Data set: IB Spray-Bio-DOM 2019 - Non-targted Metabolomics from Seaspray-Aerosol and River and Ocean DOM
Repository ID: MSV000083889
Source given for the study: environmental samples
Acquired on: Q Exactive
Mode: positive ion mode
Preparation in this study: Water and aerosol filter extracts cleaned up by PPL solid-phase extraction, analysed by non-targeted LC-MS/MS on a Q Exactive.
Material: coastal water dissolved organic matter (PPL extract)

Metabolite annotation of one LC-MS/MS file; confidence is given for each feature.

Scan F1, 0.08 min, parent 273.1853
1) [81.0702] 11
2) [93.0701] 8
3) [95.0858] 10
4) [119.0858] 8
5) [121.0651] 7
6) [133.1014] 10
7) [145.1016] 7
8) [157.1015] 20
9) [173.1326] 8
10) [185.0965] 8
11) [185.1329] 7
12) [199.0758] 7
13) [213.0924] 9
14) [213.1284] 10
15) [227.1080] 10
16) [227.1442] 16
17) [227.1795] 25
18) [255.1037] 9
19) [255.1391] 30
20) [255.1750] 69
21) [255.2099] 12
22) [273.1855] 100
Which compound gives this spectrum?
Fragment formulas: 255.1750 C18H23O+, 227.1795 C17H23+, 157.1015 C12H13+. The ion is C18H25O2+.

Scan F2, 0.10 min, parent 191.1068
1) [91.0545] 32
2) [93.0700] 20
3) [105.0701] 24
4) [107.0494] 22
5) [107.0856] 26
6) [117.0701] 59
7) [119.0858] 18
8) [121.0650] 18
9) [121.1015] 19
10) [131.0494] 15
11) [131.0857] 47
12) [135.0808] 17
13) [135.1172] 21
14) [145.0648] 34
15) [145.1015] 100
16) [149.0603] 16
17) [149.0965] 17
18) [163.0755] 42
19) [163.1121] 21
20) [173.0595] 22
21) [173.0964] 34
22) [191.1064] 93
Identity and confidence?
Fragments: 145.1015 C11H13+, 117.0701 C9H9+. The ion is C12H15O2+.

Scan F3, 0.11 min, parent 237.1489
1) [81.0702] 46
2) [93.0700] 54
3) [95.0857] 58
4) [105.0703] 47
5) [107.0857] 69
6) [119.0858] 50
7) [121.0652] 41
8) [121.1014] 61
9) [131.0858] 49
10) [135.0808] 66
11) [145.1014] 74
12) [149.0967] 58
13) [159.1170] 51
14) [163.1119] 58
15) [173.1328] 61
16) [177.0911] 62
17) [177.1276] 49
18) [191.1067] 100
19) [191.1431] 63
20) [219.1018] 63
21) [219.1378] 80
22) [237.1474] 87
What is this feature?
Peaks explained: 219.1378 C14H19O2+, 191.1067 C12H15O2+, 145.1014 C11H13+. Level 3: related to the [M+H]+ ion of Damsin, C=C1C(=O)OC2C1CCC(C)C1CCC(=O)C12C, with -C (-12.0000 Da). (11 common, 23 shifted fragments) Ion C14H21O3+, neutral C14H20O3. The scaffold is a hypothesis.

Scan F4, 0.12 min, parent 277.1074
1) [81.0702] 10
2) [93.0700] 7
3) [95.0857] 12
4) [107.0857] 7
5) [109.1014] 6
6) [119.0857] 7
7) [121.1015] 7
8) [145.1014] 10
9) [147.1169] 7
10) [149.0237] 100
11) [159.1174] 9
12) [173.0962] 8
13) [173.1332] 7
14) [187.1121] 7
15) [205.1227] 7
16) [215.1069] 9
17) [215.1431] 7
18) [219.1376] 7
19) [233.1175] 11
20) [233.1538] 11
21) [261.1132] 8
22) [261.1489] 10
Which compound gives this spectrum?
Assigned ions: 233.1175 C14H17O3+, 149.0237 C8H5O3+, 95.0857 C7H11+. The ion is C15H17O5+.

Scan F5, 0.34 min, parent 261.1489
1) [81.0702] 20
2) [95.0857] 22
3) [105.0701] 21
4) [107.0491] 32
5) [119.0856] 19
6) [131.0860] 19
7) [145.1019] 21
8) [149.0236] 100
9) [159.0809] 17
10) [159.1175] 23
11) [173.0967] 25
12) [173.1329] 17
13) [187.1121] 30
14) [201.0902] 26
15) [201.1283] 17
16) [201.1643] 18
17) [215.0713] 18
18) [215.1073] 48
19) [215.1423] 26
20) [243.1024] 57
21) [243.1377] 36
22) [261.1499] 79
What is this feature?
Peaks explained: 243.1377 C16H19O2+, 215.1423 C15H19O+, 215.1073 C14H15O2+, 187.1121 C13H15O+, 149.0236 C8H5O3+, 107.0491 C7H7O+. The ion is C16H21O3+.
